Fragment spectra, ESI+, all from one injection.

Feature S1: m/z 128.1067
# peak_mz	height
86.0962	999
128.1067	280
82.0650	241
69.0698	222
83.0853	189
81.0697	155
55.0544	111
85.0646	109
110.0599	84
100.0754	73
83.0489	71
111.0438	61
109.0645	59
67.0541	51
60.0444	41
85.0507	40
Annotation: Composition C7H14NO+; not identified further. RT = 138 s.
Fragment ions: 55.0544 C4H7+ (loss of C3H7NO) | 60.0444 C2H6NO+ (loss of C5H8) | 67.0541 C5H7+ (loss of C2H7NO) | 69.0698 C5H9+ (loss of C2H5NO) | 81.0697 C6H9+ (loss of CH5NO) | 82.0650 C5H8N+ (loss of C2H6O) | 83.0489 C5H7O+ (loss of C2H7N) | 83.0853 C6H11+ (loss of CH3NO) | 85.0646 C5H9O+ (loss of C2H5N) | 86.0962 C5H12N+ (loss of C2H2O) | 100.0754 C5H10NO+ (loss of C2H4) | 128.1067 precursor
Candidates, with the chance of each: 3-Amino-5-methylhexanoic acid, CC(C)CC(N)CC(=O)O as [M+H-H2O]+ 0.24 | 4-butylazetidin-2-one, CCCCC1CC(=O)N1 as [M+H]+ 0.05 | 3-Amino-4-methylhexanoic acid, CCC(C)C(N)CC(=O)O as [M+H-H2O]+ 0.04 | 4-(2-methylpropyl)azetidin-2-one, CC(C)CC1CC(=O)N1 as [M+H]+ 0.03 | not listed 0.64

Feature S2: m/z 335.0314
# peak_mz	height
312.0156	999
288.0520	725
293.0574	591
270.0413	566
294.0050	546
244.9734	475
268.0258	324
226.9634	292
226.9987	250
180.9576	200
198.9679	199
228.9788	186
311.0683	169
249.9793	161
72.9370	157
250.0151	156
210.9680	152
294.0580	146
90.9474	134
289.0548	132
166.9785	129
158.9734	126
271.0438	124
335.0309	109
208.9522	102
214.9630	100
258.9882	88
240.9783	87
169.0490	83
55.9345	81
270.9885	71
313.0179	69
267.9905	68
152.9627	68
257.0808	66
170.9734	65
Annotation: Unknown. RT = 134 s

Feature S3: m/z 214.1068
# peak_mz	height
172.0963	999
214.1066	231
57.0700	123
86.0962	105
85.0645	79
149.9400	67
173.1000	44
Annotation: Composition C10H16NO4+; not identified further. RT = 134 s.
Fragment ions: 57.0700 C4H9+ | 85.0645 C5H9O+ | 86.0962 C5H12N+ | 172.0963 C8H14NO3+ (loss of C2H2O) | 214.1066 precursor

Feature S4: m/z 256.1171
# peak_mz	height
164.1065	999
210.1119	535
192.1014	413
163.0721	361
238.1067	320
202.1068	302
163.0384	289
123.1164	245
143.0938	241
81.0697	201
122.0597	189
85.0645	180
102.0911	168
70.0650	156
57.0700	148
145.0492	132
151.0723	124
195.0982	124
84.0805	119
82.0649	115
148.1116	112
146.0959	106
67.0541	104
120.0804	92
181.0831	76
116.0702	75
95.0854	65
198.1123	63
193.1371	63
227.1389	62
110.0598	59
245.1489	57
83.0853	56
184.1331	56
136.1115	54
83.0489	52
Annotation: C12H18NO5+; most likely C12H17NO5 as [M+H]+. No structure assigned. RT = 149 s.
Fragment ions: 57.0700 C4H9+ | 67.0541 C5H7+ | 70.0650 C4H8N+ | 81.0697 C6H9+ | 82.0649 C5H8N+ | 83.0489 C5H7O+ | 83.0853 C6H11+ | 84.0805 C5H10N+ | 85.0645 C5H9O+ | 95.0854 C7H11+ | 102.0911 C5H12NO+ | 110.0598 C6H8NO+ | 116.0702 C5H10NO2+ | 120.0804 C8H10N+ | 122.0597 C7H8NO+ | 136.1115 C9H14N+ | 145.0492 C6H9O4+ | 146.0959 C10H12N+ | 148.1116 C10H14N+ | 163.0384 C9H7O3+ (loss of C3H11NO2) | 164.1065 C10H14NO+ (loss of C2H4O4) | 184.1331 C10H18NO2+ (loss of C2O3) | 192.1014 C11H14NO2+ (loss of CH2O2 + H2O) | 198.1123 C10H16NO3+ (loss of C2H2O2) | 202.1068 C9H16NO4+ (loss of C3H2O) | 210.1119 C11H16NO3+ (loss of CH2O2) | 238.1067 C12H16NO4+ (loss of H2O)

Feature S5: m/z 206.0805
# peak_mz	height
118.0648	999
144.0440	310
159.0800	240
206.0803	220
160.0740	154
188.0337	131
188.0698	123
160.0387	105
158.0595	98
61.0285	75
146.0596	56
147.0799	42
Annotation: Composition C11H12NO3+; not identified further. Class: Indoles and derivatives. RT = 142 s.
Fragment ions: 61.0285 C2H5O2+ | 118.0648 C8H8N+ (loss of C3H4O3) | 144.0440 C9H6NO+ (loss of C2H6O2) | 146.0596 C9H8NO+ (loss of C2H4O2) | 147.0799 C10H11O+ (loss of CHNO2) | 158.0595 C10H8NO+ (loss of CH4O2) | 160.0387 C9H6NO2+ (loss of C2H6O) | 188.0698 C11H10NO2+ (loss of H2O) | 206.0803 precursor

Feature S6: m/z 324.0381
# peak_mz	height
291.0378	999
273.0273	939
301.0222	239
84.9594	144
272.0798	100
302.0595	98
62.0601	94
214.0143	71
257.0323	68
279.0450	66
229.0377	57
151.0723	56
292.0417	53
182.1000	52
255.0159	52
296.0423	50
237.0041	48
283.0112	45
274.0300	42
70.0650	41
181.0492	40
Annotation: Unassigned. RT = 136 s

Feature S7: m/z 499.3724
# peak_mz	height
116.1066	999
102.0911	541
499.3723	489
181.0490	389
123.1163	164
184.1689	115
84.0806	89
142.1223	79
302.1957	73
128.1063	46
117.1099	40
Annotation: C27H51N2O6+; most likely C27H50N2O6 as [M+H]+. No structure assigned. RT = 143 s.
Fragment ions: 84.0806 C5H10N+ | 102.0911 C5H12NO+ | 116.1066 C6H14NO+ | 128.1063 C7H14NO+ | 142.1223 C8H16NO+ | 181.0490 C9H9O4+ | 184.1689 C11H22NO+ | 302.1957 C15H28NO5+ | 499.3723 precursor

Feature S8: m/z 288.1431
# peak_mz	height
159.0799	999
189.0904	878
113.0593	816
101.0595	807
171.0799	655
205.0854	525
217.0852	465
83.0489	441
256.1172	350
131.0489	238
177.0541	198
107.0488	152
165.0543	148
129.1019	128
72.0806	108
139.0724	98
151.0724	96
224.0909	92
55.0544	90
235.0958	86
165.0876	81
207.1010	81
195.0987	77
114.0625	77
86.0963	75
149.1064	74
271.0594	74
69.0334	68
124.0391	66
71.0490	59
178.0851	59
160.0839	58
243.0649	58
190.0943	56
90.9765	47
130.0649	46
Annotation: Composition C13H22NO6+; not identified further. RT = 142 s.
Fragment ions: 55.0544 C4H7+ | 69.0334 C4H5O+ | 71.0490 C4H7O+ | 83.0489 C5H7O+ | 101.0595 C5H9O2+ | 107.0488 C7H7O+ | 113.0593 C6H9O2+ | 131.0489 C9H7O+ | 159.0799 C11H11O+ | 171.0799 C12H11O+ | 177.0541 C10H9O3+ | 178.0851 C10H12NO2+ | 189.0904 C12H13O2+ (loss of CH9NO4) | 205.0854 C12H13O3+ (loss of CH9NO3) | 207.1010 C12H15O3+ (loss of CH7NO3) | 217.0852 C13H13O3+ (loss of H9NO3) | 224.0909 C11H14NO4+ (loss of C2H8O2) | 235.0958 C13H15O4+ (loss of 2 H2O + NH3) | 256.1172 C12H18NO5+ (loss of CH4O)

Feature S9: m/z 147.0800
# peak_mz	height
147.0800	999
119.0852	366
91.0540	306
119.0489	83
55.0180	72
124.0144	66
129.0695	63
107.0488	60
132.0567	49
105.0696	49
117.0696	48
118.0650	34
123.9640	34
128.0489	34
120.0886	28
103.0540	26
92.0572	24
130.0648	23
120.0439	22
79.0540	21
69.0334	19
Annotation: Composition C10H11O+; not identified further. RT = 146 s.
Fragment ions: 55.0180 C3H3O+ (loss of C7H8) | 69.0334 C4H5O+ (loss of C6H6) | 79.0540 C6H7+ (loss of C4H4O) | 91.0540 C7H7+ (loss of C3H4O) | 103.0540 C8H7+ (loss of C2H4O) | 105.0696 C8H9+ (loss of C2H2O) | 107.0488 C7H7O+ (loss of C3H4) | 117.0696 C9H9+ (loss of CH2O) | 119.0489 C8H7O+ (loss of C2H4) | 119.0852 C9H11+ (loss of CO) | 129.0695 C10H9+ (loss of H2O) | 132.0567 C9H8O+• | 147.0800 precursor

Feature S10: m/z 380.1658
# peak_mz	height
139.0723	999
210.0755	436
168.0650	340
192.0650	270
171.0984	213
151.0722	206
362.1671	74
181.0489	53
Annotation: Not annotated. RT = 140 s

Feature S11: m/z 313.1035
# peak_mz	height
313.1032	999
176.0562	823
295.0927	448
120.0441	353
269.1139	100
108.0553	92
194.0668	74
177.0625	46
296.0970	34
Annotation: Level 2: Pteroic acid | C14H12N6O3 | [M+H]+ | Nc1nc(=O)c2nc(CNc3ccc(C(=O)O)cc3)cnc2[nH]1. Class: Pteridines and derivatives. RT = 145 s.
Fragment ions: 108.0553 C5H6N3+ | 120.0441 C7H6NO+ | 176.0562 C7H6N5O+ from *Cc1cnc2[nH]c(N)nc(=O)c2n1 | 194.0668 C7H8N5O2+ | 269.1139 C13H13N6O+ (loss of CO2) | 295.0927 C14H11N6O2+ (loss of H2O) | 313.1032 precursor

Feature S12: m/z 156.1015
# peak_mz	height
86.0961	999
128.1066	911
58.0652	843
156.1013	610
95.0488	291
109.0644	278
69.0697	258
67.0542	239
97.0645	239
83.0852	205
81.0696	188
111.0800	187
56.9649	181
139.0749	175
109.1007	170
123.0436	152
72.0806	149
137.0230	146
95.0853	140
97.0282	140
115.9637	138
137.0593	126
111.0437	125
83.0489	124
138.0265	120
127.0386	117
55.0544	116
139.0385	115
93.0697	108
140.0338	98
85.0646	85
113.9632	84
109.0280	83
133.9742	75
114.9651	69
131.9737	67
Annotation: Composition C8H14NO2+; not identified further. RT = 150 s.
Fragment ions: 55.0544 C4H7+ | 67.0542 C5H7+ (loss of C3H7NO2) | 69.0697 C5H9+ (loss of C3H5NO2) | 81.0696 C6H9+ (loss of C2H5NO2) | 83.0489 C5H7O+ (loss of C3H7NO) | 83.0852 C6H11+ (loss of C2H3NO2) | 85.0646 C5H9O+ (loss of C3H5NO) | 93.0697 C7H9+ (loss of CH5NO2) | 95.0488 C6H7O+ (loss of C2H7NO) | 95.0853 C7H11+ (loss of CH3NO2) | 97.0282 C5H5O2+ (loss of C3H9N) | 97.0645 C6H9O+ (loss of C2H5NO) | 109.0644 C7H9O+ (loss of CH5NO) | 111.0437 C6H7O2+ (loss of C2H7N) | 111.0800 C7H11O+ (loss of CH3NO) | 139.0749 C8H11O2+ (loss of NH3) | 156.1013 precursor

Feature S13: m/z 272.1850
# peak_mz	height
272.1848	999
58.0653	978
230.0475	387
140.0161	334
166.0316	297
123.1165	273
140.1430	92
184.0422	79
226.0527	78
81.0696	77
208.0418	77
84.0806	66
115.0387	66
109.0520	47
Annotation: C14H26NO4+; most likely C14H25NO4 as [M+H]+. No structure assigned. RT = 148 s.
Fragment ions: 58.0653 C3H8N+ | 81.0696 C6H9+ | 84.0806 C5H10N+ | 115.0387 C5H7O3+ | 140.1430 C9H18N+ | 272.1848 precursor
Candidates for C14H25NO4 [M+H]+, with the chance of each: COC(=O)CCC(=O)OC1CC(C)(C)NC(C)(C)C1 0.13 | CC1(C)CC(OC(=O)CCCC(=O)O)CC(C)(C)N1 0.11 | not listed 0.76

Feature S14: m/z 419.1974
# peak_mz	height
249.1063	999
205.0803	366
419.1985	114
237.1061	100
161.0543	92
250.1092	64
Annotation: No annotation. RT = 141 s

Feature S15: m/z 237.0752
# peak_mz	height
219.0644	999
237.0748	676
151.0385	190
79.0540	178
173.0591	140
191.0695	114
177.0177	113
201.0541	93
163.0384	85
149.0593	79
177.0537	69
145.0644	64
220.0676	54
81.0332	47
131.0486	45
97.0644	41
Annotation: C12H13O5+; most likely C12H12O5 as [M+H]+. No structure assigned. RT = 131 s.
Fragment ions: 79.0540 C6H7+ | 81.0332 C5H5O+ | 97.0644 C6H9O+ | 131.0486 C9H7O+ | 145.0644 C10H9O+ (loss of C2H4O4) | 149.0593 C9H9O2+ (loss of C3H4O3) | 151.0385 C8H7O3+ (loss of C4H6O2) | 163.0384 C9H7O3+ (loss of C3H6O2) | 173.0591 C11H9O2+ (loss of CH2O2 + H2O) | 177.0177 C9H5O4+ (loss of C3H8O) | 177.0537 C10H9O3+ (loss of C2H4O2) | 191.0695 C11H11O3+ (loss of CH2O2) | 201.0541 C12H9O3+ (loss of 2 H2O) | 219.0644 C12H11O4+ (loss of H2O) | 237.0748 precursor

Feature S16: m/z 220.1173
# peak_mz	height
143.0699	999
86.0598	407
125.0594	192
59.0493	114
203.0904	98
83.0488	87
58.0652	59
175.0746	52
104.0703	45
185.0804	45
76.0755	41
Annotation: Composition C9H18NO5+; not identified further. RT = 145 s.
Fragment ions: 59.0493 C3H7O+ | 83.0488 C5H7O+ | 125.0594 C7H9O2+ (loss of C2H9NO3) | 143.0699 C7H11O3+ (loss of C2H7NO2) | 185.0804 C9H13O4+ (loss of H2O + NH3) | 203.0904 C9H15O5+ (loss of NH3)

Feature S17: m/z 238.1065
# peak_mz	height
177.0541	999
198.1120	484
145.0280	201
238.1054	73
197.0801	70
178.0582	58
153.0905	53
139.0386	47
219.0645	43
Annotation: Composition C12H16NO4+; not identified further. Class: Cinnamic acids and derivatives. RT = 144 s.
Fragment ions: 139.0386 C7H7O3+ (loss of C5H9NO) | 145.0280 C9H5O2+ (loss of C3H11NO2) | 153.0905 C9H13O2+ (loss of C3H3NO2) | 177.0541 C10H9O3+ (loss of C2H7NO) | 197.0801 C10H13O4+ (loss of C2H3N) | 238.1054 precursor

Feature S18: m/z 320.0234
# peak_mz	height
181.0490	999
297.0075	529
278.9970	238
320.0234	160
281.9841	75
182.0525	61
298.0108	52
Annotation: No annotation. RT = 136 s

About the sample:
Species: Alternaria
Acquired on: Q Exactive
Study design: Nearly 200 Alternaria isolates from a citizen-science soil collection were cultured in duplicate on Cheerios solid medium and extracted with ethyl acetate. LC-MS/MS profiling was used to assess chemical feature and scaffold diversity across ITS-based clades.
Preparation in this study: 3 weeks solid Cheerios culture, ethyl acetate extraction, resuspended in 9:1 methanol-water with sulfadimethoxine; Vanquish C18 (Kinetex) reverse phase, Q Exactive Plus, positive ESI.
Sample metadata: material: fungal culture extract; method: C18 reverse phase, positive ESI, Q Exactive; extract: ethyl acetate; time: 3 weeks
Project: Chemical and Genetic Fungal Diversity
MassIVE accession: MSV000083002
